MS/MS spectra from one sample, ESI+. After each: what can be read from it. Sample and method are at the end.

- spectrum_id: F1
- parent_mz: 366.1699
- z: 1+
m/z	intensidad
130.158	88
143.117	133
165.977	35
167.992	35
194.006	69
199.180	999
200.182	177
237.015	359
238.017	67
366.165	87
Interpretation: Ion C18H28N3OS2+, likely [M+H]+ of C18H27N3OS2; structure open. tR 9.5 min.
Annotated peaks: 130.158 C8H20N+; 143.117 C7H15N2O+; 199.180 C11H23N2O+; 237.015 C10H9N2OS2+; 366.165 C18H28N3OS2+ (precursor)

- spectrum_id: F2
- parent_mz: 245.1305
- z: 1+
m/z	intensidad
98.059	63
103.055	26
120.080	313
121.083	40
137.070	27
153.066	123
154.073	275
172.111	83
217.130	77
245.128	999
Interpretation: The ion is C14H17N2O2+. tR 3.7 min.
Annotated peaks: 98.059 C5H8NO+; 103.055 C8H7+; 120.080 C8H10N+; 137.070 C7H9N2O+; 153.066 C7H9N2O2+ loss of C7H8; 172.111 C12H14N+ loss of C2H3NO2; 245.128 C14H17N2O2+ (precursor)

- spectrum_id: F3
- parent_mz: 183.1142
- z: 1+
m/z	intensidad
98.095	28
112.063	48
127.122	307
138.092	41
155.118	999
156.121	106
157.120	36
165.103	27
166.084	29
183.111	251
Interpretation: The ion is C9H15N2O2+. tR 3.0 min.
Annotated peaks: 127.122 C7H15N2+ loss of C2O2; 138.092 C8H12NO+ loss of CH3NO; 155.118 C8H15N2O+ loss of CO; 183.111 C9H15N2O2+ (precursor)

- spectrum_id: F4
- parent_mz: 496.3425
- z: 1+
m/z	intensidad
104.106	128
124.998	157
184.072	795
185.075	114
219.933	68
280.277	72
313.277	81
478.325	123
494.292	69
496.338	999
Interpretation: [M+H]+ of LPC 16:0, C24H50NO7P (rule-based lipid annotation). tR 9.2 min.
Annotated peaks: 104.106 C5H14NO+; 124.998 C2H6O4P+; 184.072 C5H15NO4P+; 478.325 C24H49NO6P+ loss of H2O; 496.338 C24H51NO7P+ (precursor)

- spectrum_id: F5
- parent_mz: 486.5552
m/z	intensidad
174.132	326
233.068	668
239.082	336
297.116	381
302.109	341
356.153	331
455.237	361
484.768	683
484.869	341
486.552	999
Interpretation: Not annotated. tR 5.1 min.

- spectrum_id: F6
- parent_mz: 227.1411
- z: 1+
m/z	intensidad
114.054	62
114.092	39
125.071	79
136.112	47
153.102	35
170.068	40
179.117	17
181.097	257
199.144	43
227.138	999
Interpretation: Ion C11H19N2O3+, likely [M+H]+ of C11H18N2O3; structure open. tR 2.3 min.
Annotated peaks: 114.054 C5H8NO2+; 114.092 C6H12NO+; 125.071 C6H9N2O+; 136.112 C9H14N+ loss of C2H5NO3; 153.102 C8H13N2O+ loss of C3H6O2; 179.117 C10H15N2O+ loss of CH4O2; 181.097 C9H13N2O2+ loss of C2H6O; 199.144 C10H19N2O2+ loss of CO; 227.138 C11H19N2O3+ (precursor)

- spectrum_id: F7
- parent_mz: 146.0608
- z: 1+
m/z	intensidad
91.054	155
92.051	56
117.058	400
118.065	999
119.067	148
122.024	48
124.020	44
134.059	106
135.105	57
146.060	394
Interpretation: The ion is C9H8NO+. tR 3.9 min.
Annotated peaks: 91.054 C7H7+ loss of C2HNO; 92.051 C6H6N+ loss of C3H2O; 118.065 C8H8N+ loss of CO; 146.060 C9H8NO+ (precursor)

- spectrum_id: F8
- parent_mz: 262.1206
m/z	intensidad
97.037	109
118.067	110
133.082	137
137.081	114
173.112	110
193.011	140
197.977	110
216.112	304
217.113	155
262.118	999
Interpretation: No annotation. tR 2.7 min.

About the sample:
Source given for the study: mixed oral bacterial isolates
Instrument: maXis
This injection: material: biofilm extract
Study: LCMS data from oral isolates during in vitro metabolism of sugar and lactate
